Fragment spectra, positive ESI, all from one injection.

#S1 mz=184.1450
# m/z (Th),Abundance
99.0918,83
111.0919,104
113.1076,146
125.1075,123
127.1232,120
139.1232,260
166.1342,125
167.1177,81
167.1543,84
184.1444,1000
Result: C9H18N3O+; most likely C9H17N3O as [M+H]+. No structure assigned. (p = 0.74). Retention time: 34 s.
Peaks: 99.0918 C5H11N2+ (loss of C4H7NO); 111.0919 C6H11N2+ (loss of C3H7NO); 113.1076 C6H13N2+ (loss of C3H5NO); 125.1075 C7H13N2+ (loss of C2H5NO); 127.1232 C7H15N2+ (loss of C2H3NO); 139.1232 C8H15N2+ (loss of CH3NO); 166.1342 C9H16N3+ (loss of H2O); 167.1177 C9H15N2O+ (loss of NH3); 184.1444 C9H18N3O+ (precursor)

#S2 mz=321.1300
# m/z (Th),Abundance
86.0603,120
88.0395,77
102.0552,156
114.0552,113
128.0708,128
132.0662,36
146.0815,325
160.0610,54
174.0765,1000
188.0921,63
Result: C12H21N2O8+; most likely C12H20N2O8 as [M+H]+. No structure assigned. Class: Carboxylic acids and derivatives. (p = 0.99). Retention time: 42 s.
Peaks: 86.0603 C4H8NO+; 88.0395 C3H6NO2+; 102.0552 C4H8NO2+; 114.0552 C5H8NO2+; 128.0708 C6H10NO2+ (loss of C6H11NO6); 146.0815 C6H12NO3+ (loss of C6H9NO5); 160.0610 C6H10NO4+ (loss of C6H11NO4); 174.0765 C7H12NO4+ (loss of C5H9NO4); 188.0921 C8H14NO4+ (loss of C4H7NO4)
Structure candidates for C12H20N2O8 [M+H]+, most likely first: COC(=O)CN(CCN(CC(=O)O)CC(=O)OC)CC(=O)O (0.15); CC(C(=O)O)N(CCN(CC(=O)O)C(C)C(=O)O)CC(=O)O (0.07); O=C(O)CCN(CCN(CCC(=O)O)CC(=O)O)CC(=O)O (0.04); other (0.74)

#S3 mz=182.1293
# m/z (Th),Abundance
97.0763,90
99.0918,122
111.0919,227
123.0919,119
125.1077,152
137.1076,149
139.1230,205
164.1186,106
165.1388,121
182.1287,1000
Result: Best ion formula, uncertain: C9H16N3O+. (p = 0.57). Retention time: 34 s.
Peaks: 97.0763 C5H9N2+ (loss of C4H7NO); 99.0918 C5H11N2+ (loss of C4H5NO); 111.0919 C6H11N2+ (loss of C3H5NO); 123.0919 C7H11N2+ (loss of C2H5NO); 125.1077 C7H13N2+ (loss of C2H3NO); 137.1076 C8H13N2+ (loss of CH3NO); 139.1230 C8H15N2+ (loss of HNCO); 164.1186 C9H14N3+ (loss of H2O); 182.1287 C9H16N3O+ (precursor)

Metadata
Source given for the study: environmental samples
Instrument: Q Exactive
Material: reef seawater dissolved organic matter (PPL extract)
Setting: coral reef, Moorea
Extract: solid-phase extraction (PPL)
Dataset: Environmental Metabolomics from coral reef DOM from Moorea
